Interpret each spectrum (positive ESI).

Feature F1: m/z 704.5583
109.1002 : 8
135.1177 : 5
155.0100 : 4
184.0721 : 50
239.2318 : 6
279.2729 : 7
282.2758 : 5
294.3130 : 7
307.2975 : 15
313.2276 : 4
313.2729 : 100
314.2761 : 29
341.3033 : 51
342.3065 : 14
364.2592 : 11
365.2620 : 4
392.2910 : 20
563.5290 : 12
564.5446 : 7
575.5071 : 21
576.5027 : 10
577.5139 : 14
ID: Lipid: PC O-31:1 (C39H78NO7P, [M+H]+). Sum composition; the individual chains are not resolved. It comes off at 559 s.
Annotated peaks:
- m/z 577.5139 C37H69O4+
- m/z 392.2910 C20H43NO4P+
- m/z 364.2592 C18H39NO4P+
- m/z 341.3033 C21H41O3+
- m/z 313.2729 C19H37O3+
- m/z 307.2975 C21H39O+
- m/z 294.3130 C20H40N+
- m/z 155.0100 C3H8O5P+
- m/z 109.1002 C8H13+

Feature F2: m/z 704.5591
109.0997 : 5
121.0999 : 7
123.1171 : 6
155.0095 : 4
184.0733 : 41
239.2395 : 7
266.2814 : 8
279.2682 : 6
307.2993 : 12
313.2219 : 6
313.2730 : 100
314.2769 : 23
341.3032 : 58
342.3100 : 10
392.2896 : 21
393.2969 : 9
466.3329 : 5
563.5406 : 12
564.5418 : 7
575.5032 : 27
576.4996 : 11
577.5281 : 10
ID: The ion is C39H79NO7P+. (p = 1.00). It comes off at 561 s.
Annotated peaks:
- m/z 577.5281 C34H74O4P+
- m/z 575.5032 C37H67O4+
- m/z 563.5406 C37H71O3+
- m/z 392.2896 C20H43NO4P+
- m/z 341.3032 C21H41O3+
- m/z 313.2730 C19H37O3+
- m/z 307.2993 C21H39O+
- m/z 279.2682 C19H35O+
- m/z 266.2814 C18H36N+
- m/z 155.0095 C3H8O5P+
- m/z 123.1171 C9H15+
- m/z 121.0999 C9H13+
- m/z 109.0997 C8H13+

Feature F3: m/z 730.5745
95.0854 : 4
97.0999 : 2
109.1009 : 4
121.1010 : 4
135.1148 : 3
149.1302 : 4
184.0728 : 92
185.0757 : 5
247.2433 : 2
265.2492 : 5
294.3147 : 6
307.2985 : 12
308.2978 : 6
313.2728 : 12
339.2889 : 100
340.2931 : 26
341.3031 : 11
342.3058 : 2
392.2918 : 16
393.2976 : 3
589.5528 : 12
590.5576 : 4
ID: The ion is C41H81NO7P+. Likely class: Glycerophospholipids. (p = 0.99). It comes off at 564 s.
Annotated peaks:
- m/z 589.5528 C39H73O3+
- m/z 341.3031 C21H41O3+
- m/z 339.2889 C21H39O3+
- m/z 313.2728 C19H37O3+
- m/z 307.2985 C21H39O+
- m/z 294.3147 C20H40N+
- m/z 95.0854 C7H11+

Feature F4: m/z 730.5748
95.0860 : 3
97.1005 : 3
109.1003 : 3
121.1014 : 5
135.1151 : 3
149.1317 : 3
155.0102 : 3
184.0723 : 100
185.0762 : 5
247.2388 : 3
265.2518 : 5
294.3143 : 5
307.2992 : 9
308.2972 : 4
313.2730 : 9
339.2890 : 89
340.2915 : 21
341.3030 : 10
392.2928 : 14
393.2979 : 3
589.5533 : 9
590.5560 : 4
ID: The ion is C41H81NO7P+. (p = 0.99). It comes off at 565 s.
Annotated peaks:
- m/z 589.5533 C39H73O3+
- m/z 341.3030 C21H41O3+
- m/z 339.2890 C21H39O3+
- m/z 313.2730 C19H37O3+
- m/z 307.2992 C21H39O+
- m/z 294.3143 C20H40N+
- m/z 265.2518 C18H33O+
- m/z 121.1014 C9H13+

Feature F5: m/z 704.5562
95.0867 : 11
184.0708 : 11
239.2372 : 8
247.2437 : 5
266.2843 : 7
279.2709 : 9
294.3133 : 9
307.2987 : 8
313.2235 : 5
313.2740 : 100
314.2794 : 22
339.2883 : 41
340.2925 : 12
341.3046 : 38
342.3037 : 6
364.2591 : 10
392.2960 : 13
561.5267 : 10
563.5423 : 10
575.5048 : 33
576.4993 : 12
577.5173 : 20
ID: The ion is C39H79NO7P+. (p = 1.00). It comes off at 588 s.
Annotated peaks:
- m/z 577.5173 C37H69O4+
- m/z 364.2591 C18H39NO4P+
- m/z 341.3046 C21H41O3+
- m/z 339.2883 C21H39O3+
- m/z 313.2740 C19H37O3+
- m/z 307.2987 C21H39O+
- m/z 294.3133 C20H40N+
- m/z 266.2843 C18H36N+
- m/z 239.2372 C16H31O+

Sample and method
Source given for the study: food metagenome
MS platform: maXis
This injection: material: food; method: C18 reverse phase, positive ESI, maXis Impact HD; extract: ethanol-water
Data set: GFOP - Food - Plate1-26;28
Keywords: Food, Global FoodOmics, GFOP, Beverage
